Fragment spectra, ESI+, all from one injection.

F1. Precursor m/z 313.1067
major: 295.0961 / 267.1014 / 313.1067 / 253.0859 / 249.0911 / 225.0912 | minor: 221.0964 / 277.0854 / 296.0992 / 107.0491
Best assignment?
Ion C18H17O5+, likely [M+H]+ of C18H16O5; structure open. RT 3.4 min.
Peaks:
  107.0491: C7H7O+
  221.0964: C16H13O+ loss of C2H4O4
  225.0912: C15H13O2+ loss of C3H4O3
  249.0911: C17H13O2+ loss of CH2O2 + H2O
  253.0859: C16H13O3+ loss of C2H4O2
  267.1014: C17H15O3+ loss of CH2O2
  277.0854: C18H13O3+ loss of 2 H2O
  295.0961: C18H15O4+ loss of H2O
  313.1067: C18H17O5+ (precursor)

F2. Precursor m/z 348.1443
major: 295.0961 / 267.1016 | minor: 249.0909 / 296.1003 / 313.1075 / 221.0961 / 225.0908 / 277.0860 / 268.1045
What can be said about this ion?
The ion is C18H22NO6+. RT 3.4 min.
Peaks:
  221.0961: C16H13O+
  249.0909: C17H13O2+ loss of CH9NO4
  267.1016: C17H15O3+ loss of CH7NO3
  295.0961: C18H15O4+ loss of 2 H2O + NH3
  313.1075: C18H17O5+ loss of H2O + NH3

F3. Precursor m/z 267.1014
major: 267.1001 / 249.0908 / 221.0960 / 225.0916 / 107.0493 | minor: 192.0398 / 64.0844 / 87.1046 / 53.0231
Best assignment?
The ion is C17H15O3+. RT 3.4 min.
Peaks:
  107.0493: C7H7O+
  221.0960: C16H13O+ loss of CH2O2
  225.0916: C15H13O2+ loss of C2H2O
  249.0908: C17H13O2+ loss of H2O
  267.1001: C17H15O3+ (precursor)

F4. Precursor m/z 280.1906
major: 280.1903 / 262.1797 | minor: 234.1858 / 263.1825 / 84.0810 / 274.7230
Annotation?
Ion C16H26NO3+, likely [M+H]+ of C16H25NO3; structure open. RT 3.5 min.
Structure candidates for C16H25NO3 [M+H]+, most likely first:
  0.08 CC(C)C1C2C(=O)OC1C1(O)N(C)CC3CCC2C31C
  0.06 CC1CC2CC(=O)C3CCC[N+]4([O-])CCCC2(O)C34C1
  0.06 CC1C[N+]2([O-])CCCC23CCC2CCC(=O)CC23C1O
  0.04 CC(C)C1C2OC(=O)C1C1(O)CCC3CN(C)C2C31C
  0.76 not listed
Peaks:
  84.0810: C5H10N+
  234.1858: C15H24NO+ loss of CH2O2
  262.1797: C16H24NO2+ loss of H2O
  280.1903: C16H26NO3+ (precursor)

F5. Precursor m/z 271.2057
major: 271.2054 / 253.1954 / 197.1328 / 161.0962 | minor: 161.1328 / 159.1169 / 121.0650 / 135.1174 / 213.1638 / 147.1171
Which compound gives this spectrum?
The ion is C19H27O+. Class: Steroids and steroid derivatives. RT 3.5 min.
Peaks:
  121.0650: C8H9O+
  135.1174: C10H15+
  147.1171: C11H15+
  159.1169: C12H15+
  161.0962: C11H13O+
  161.1328: C12H17+
  197.1328: C15H17+ loss of C4H10O
  213.1638: C16H21+ loss of C3H6O
  253.1954: C19H25+ loss of H2O
  271.2054: C19H27O+ (precursor)

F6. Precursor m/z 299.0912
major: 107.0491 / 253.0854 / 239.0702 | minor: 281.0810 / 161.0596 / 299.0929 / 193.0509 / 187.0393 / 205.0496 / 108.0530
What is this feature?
The ion is C17H15O5+. RT 3.5 min.
Peaks:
  107.0491: C7H7O+
  161.0596: C10H9O2+
  239.0702: C15H11O3+ loss of C2H4O2
  253.0854: C16H13O3+ loss of CH2O2
  281.0810: C17H13O4+ loss of H2O
  299.0929: C17H15O5+ (precursor)

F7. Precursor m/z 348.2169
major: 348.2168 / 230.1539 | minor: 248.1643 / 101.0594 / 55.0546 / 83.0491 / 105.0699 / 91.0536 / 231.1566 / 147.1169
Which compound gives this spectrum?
Tentative composition C20H30NO4+. RT 3.5 min.
Peaks:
  55.0546: C4H7+
  83.0491: C5H7O+
  91.0536: C7H7+
  101.0594: C5H9O2+
  105.0699: C8H9+
  147.1169: C11H15+
  230.1539: C15H20NO+
  248.1643: C15H22NO2+
  348.2168: C20H30NO4+ (precursor)

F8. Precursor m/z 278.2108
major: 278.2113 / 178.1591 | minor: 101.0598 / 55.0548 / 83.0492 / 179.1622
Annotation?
The ion is C17H28NO2+. RT 3.5 min.
Peaks:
  55.0548: C4H7+
  83.0492: C5H7O+
  101.0598: C5H9O2+
  178.1591: C12H20N+
  278.2113: C17H28NO2+ (precursor)

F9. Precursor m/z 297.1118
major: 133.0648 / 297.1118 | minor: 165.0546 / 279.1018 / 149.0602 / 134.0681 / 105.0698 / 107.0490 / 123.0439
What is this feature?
Level 3: related to the [M+H-H2O]+ ion of Enterolactone, O=C1OCC(Cc2cccc(O)c2)C1Cc1cccc(O)c1, with +O (+15.9949 Da). 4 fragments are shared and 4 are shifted. Ion formula C18H17O4+. Likely change: an extra oxygen (hydroxylated or oxidized form). RT 3.6 min.
Peaks:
  105.0698: C8H9+
  107.0490: C7H7O+
  123.0439: C7H7O2+
  133.0648: C9H9O+
  149.0602: C9H9O2+
  165.0546: C9H9O3+
  279.1018: C18H15O3+ loss of H2O
  297.1118: C18H17O4+ (precursor)

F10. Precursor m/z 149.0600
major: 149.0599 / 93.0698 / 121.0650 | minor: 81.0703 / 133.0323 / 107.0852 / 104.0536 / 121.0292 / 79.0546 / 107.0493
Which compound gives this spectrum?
The ion is C9H9O2+. RT 3.6 min.
Peaks:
  79.0546: C6H7+ loss of C3H2O2
  93.0698: C7H9+ loss of C2O2
  107.0493: C7H7O+ loss of C2H2O
  121.0292: C7H5O2+ loss of C2H4
  121.0650: C8H9O+ loss of CO
  149.0599: C9H9O2+ (precursor)

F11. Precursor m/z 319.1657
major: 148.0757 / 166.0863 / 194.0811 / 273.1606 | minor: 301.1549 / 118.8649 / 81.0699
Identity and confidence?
Ion C17H23N2O4+, likely [M+H]+ of C17H22N2O4; structure open. RT 3.6 min.
Peaks:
  81.0699: C6H9+
  148.0757: C9H10NO+
  166.0863: C9H12NO2+
  194.0811: C10H12NO3+
  273.1606: C16H21N2O2+ loss of CH2O2
  301.1549: C17H21N2O3+ loss of H2O

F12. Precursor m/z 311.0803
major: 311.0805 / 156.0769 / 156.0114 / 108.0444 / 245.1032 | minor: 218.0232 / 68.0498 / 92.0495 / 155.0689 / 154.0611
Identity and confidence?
Sulfadimethoxine, C12H14N4O4S, [M+H]+, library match (level 2). SMILES COc1cc(NS(=O)(=O)c2ccc(N)cc2)nc(OC)n1 Alternative with the same formula: Sulfadoxine (COc1ncnc(NS(=O)(=O)c2ccc(N)cc2)c1OC). (Benzenoids > Benzene and substituted derivatives). RT 3.6 min.
Peaks:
  92.0495: C6H6N+
  108.0444: C6H6NO+
  154.0611: C6H8N3O2+
  156.0114: C6H6NO2S+
  156.0769: C6H10N3O2+
  218.0232: C6H8N3O4S+ loss of C6H7N
  245.1032: C12H13N4O2+ loss of H2O2S
  311.0805: C12H15N4O4S+ (precursor)

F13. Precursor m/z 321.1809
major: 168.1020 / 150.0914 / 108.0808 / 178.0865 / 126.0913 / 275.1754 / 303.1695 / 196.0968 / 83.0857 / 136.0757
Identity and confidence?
Ion C17H25N2O4+, likely [M+H]+ of C17H24N2O4; structure open. RT 3.6 min.
Peaks:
  83.0857: C6H11+
  108.0808: C7H10N+
  126.0913: C7H12NO+
  136.0757: C8H10NO+
  150.0914: C9H12NO+
  168.1020: C9H14NO2+
  178.0865: C10H12NO2+
  196.0968: C10H14NO3+
  275.1754: C16H23N2O2+ loss of CH2O2
  303.1695: C17H23N2O3+ loss of H2O

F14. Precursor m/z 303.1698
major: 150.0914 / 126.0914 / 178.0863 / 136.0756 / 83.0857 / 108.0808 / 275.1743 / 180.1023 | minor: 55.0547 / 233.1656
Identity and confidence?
The ion is C17H23N2O3+. RT 3.7 min.
Peaks:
  55.0547: C4H7+
  83.0857: C6H11+
  108.0808: C7H10N+
  126.0914: C7H12NO+
  136.0756: C8H10NO+
  150.0914: C9H12NO+
  178.0863: C10H12NO2+
  180.1023: C10H14NO2+
  233.1656: C14H21N2O+ loss of C3H2O2
  275.1743: C16H23N2O2+ loss of CO

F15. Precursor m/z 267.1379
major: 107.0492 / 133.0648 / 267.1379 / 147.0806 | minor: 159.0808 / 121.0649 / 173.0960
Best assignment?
The ion is C18H19O2+. RT 3.7 min.
Peaks:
  107.0492: C7H7O+
  121.0649: C8H9O+
  133.0648: C9H9O+
  147.0806: C10H11O+
  159.0808: C11H11O+
  173.0960: C12H13O+ loss of C6H6O
  267.1379: C18H19O2+ (precursor)

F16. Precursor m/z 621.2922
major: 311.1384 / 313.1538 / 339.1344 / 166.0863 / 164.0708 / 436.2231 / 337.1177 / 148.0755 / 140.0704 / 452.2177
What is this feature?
Ion C33H41N4O8+, likely [M+H]+ of C33H40N4O8; structure open. Class: Tetrapyrroles and derivatives. RT 3.7 min.
Peaks:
  140.0704: C7H10NO2+
  148.0755: C9H10NO+
  164.0708: C9H10NO2+
  166.0863: C9H12NO2+
  311.1384: C18H19N2O3+
  313.1538: C18H21N2O3+
  337.1177: C19H17N2O4+
  339.1344: C19H19N2O4+
  436.2231: C25H30N3O4+
  452.2177: C25H30N3O5+

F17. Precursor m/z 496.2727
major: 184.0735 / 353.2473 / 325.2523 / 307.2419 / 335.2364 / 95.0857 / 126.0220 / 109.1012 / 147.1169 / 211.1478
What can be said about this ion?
The ion is best explained as C26H42NO6S+. RT 3.7 min.
Peaks:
  95.0857: C7H11+
  109.1012: C8H13+
  126.0220: C2H8NO3S+
  147.1169: C11H15+
  184.0735: C9H12O4+•
  211.1478: C16H19+
  307.2419: C23H31+
  325.2523: C23H33O+
  335.2364: C24H31O+
  353.2473: C24H33O2+

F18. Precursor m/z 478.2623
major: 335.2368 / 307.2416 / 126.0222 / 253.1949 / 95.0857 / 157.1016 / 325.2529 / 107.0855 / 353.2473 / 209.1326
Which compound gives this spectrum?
The ion is C26H40NO5S+. Class: Steroids and steroid derivatives. RT 3.7 min.
Peaks:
  95.0857: C7H11+
  107.0855: C8H11+
  126.0222: C2H8NO3S+
  157.1016: C12H13+
  209.1326: C16H17+
  253.1949: C19H25+
  307.2416: C23H31+
  325.2529: C23H33O+
  335.2368: C24H31O+
  353.2473: C24H33O2+

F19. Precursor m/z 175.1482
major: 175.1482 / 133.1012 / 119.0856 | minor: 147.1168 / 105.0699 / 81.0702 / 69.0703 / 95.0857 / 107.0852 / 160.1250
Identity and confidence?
The ion is C13H19+. RT 3.8 min.
Structure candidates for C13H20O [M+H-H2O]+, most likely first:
  0.12 2,5,5-trimethyl-1,3,6,7-tetrahydronaphthalen-2-ol, CC1(O)CC=C2C(=CCCC2(C)C)C1
  0.03 CC1=CC2=CC(O)CC(C)(C)C2CC1 (in silico)
  0.85 not listed
Peaks:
  69.0703: C5H9+
  81.0702: C6H9+ loss of C7H10
  95.0857: C7H11+ loss of C6H8
  105.0699: C8H9+ loss of C5H10
  107.0852: C8H11+ loss of C5H8
  119.0856: C9H11+ loss of C4H8
  133.1012: C10H13+ loss of C3H6
  147.1168: C11H15+ loss of C2H4
  175.1482: C13H19+ (precursor)

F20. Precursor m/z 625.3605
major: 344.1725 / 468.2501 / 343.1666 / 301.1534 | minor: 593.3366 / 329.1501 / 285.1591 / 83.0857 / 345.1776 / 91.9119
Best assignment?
Ion C34H49N4O7+, likely [M+H]+ of C34H48N4O7; structure open. Class: Tetrapyrroles and derivatives. RT 3.9 min.
Peaks:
  83.0857: C6H11+
  285.1591: C17H21N2O2+
  301.1534: C17H21N2O3+
  329.1501: C18H21N2O4+
  343.1666: C19H23N2O4+
  344.1725: C19H24N2O4+•
  468.2501: C26H34N3O5+

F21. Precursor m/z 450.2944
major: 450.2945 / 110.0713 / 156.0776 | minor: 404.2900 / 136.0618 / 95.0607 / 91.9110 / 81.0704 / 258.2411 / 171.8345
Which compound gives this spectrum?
Ion C24H40N3O5+, likely [M+H]+ of C24H39N3O5; structure open. Class: Carboxylic acids and derivatives. RT 3.9 min.
Peaks:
  81.0704: C6H9+
  95.0607: C5H7N2+
  110.0713: C5H8N3+
  156.0776: C6H10N3O2+
  404.2900: C23H38N3O3+ loss of CH2O2
  450.2945: C24H40N3O5+ (precursor)

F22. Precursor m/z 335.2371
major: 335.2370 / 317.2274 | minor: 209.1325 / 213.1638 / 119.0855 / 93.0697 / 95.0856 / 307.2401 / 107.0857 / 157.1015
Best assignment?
Tentative composition C24H31O+. RT 3.9 min.
Peaks:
  93.0697: C7H9+
  95.0856: C7H11+
  107.0857: C8H11+
  119.0855: C9H11+
  157.1015: C12H13+
  209.1325: C16H17+
  213.1638: C16H21+
  317.2274: C24H29+ loss of H2O
  335.2370: C24H31O+ (precursor)

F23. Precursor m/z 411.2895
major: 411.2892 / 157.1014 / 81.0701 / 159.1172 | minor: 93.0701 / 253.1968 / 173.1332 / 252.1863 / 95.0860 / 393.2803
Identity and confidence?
Tentative composition C27H39O3+. RT 3.9 min.
Peaks:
  81.0701: C6H9+
  93.0701: C7H9+
  95.0860: C7H11+
  157.1014: C12H13+
  159.1172: C12H15+
  173.1332: C13H17+
  252.1863: C19H24+•
  393.2803: C27H37O2+ loss of H2O
  411.2892: C27H39O3+ (precursor)

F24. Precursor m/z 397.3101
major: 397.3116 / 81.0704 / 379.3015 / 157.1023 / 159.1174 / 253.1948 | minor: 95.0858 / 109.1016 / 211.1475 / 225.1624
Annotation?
The ion is C27H41O2+. RT 3.9 min.
Peaks:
  81.0704: C6H9+
  95.0858: C7H11+
  109.1016: C8H13+
  159.1174: C12H15+
  211.1475: C16H19+
  253.1948: C19H25+
  397.3116: C27H41O2+ (precursor)

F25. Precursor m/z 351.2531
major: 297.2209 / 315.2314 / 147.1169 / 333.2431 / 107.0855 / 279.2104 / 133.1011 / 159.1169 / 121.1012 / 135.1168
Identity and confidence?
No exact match. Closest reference: aphidicolin, CC1(CO)C(O)CCC2(C)C1CCC1CC3CC12CCC3(O)CO ([M+H-H2O]+ 321.2424), shifted by +30.0106 (+CH2O). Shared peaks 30, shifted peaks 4. Ion formula C21H35O4+. The scaffold is a hypothesis. RT 4.0 min.
Peaks:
  107.0855: C8H11+
  121.1012: C9H13+
  133.1011: C10H13+
  135.1168: C10H15+
  147.1169: C11H15+
  159.1169: C12H15+
  297.2209: C21H29O+ loss of 3 H2O
  315.2314: C21H31O2+ loss of 2 H2O
  333.2431: C21H33O3+ loss of H2O

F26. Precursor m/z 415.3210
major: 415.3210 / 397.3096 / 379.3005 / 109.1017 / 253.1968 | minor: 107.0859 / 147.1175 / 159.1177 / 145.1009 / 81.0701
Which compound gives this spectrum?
The ion is C27H43O3+. Class: Steroids and steroid derivatives. RT 4.0 min.
Structure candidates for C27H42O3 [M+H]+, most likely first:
  0.10 CC1CCC2(OC1)OC1CC3C4CC=C5CC(O)CCC5(C)C4CCC3C1(C)C2C
  0.05 Pseudodiosgenin, CC1=C(CCC(C)CO)OC2CC3C4CC=C5CC(O)CCC5(C)C4CCC3(C)C12
  0.85 not listed
Peaks:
  81.0701: C6H9+
  107.0859: C8H11+
  109.1017: C8H13+
  145.1009: C11H13+
  147.1175: C11H15+
  159.1177: C12H15+
  379.3005: C27H39O+ loss of 2 H2O
  397.3096: C27H41O2+ loss of H2O
  415.3210: C27H43O3+ (precursor)

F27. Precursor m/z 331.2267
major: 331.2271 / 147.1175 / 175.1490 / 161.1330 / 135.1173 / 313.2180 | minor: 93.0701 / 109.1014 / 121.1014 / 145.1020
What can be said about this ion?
Ion C21H31O3+, likely [M+H]+ of C21H30O3; structure open. RT 4.0 min.
Peaks:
  93.0701: C7H9+
  109.1014: C8H13+
  121.1014: C9H13+
  135.1173: C10H15+
  145.1020: C11H13+
  147.1175: C11H15+
  161.1330: C12H17+
  175.1490: C13H19+
  331.2271: C21H31O3+ (precursor)

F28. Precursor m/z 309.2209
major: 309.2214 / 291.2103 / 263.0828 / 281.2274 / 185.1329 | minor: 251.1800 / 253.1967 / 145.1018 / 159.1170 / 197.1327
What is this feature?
The ion is C22H29O+. RT 4.0 min.
Peaks:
  145.1018: C11H13+
  159.1170: C12H15+
  185.1329: C14H17+
  197.1327: C15H17+
  251.1800: C19H23+ loss of C3H6O
  281.2274: C21H29+ loss of CO
  291.2103: C22H27+ loss of H2O
  309.2214: C22H29O+ (precursor)

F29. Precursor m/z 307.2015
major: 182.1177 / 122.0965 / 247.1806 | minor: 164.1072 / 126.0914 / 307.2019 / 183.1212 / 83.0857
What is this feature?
Tentative composition C17H27N2O3+. RT 4.1 min.
Peaks:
  83.0857: C6H11+
  122.0965: C8H12N+
  126.0914: C7H12NO+
  164.1072: C10H14NO+
  182.1177: C10H16NO2+
  247.1806: C15H23N2O+ loss of C2H4O2
  307.2019: C17H27N2O3+ (precursor)

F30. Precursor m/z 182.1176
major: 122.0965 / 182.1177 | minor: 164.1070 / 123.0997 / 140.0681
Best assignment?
The ion is C10H16NO2+. RT 4.1 min.
Peaks:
  122.0965: C8H12N+ loss of C2H4O2
  164.1070: C10H14NO+ loss of H2O
  182.1177: C10H16NO2+ (precursor)

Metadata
Sample origin: Rattus
Instrument: Q Exactive
Preparation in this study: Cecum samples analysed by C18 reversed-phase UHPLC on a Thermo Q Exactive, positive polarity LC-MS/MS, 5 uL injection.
Material: cecum
Method: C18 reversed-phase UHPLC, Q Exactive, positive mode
Study: SEED - Rat Cecum
MassIVE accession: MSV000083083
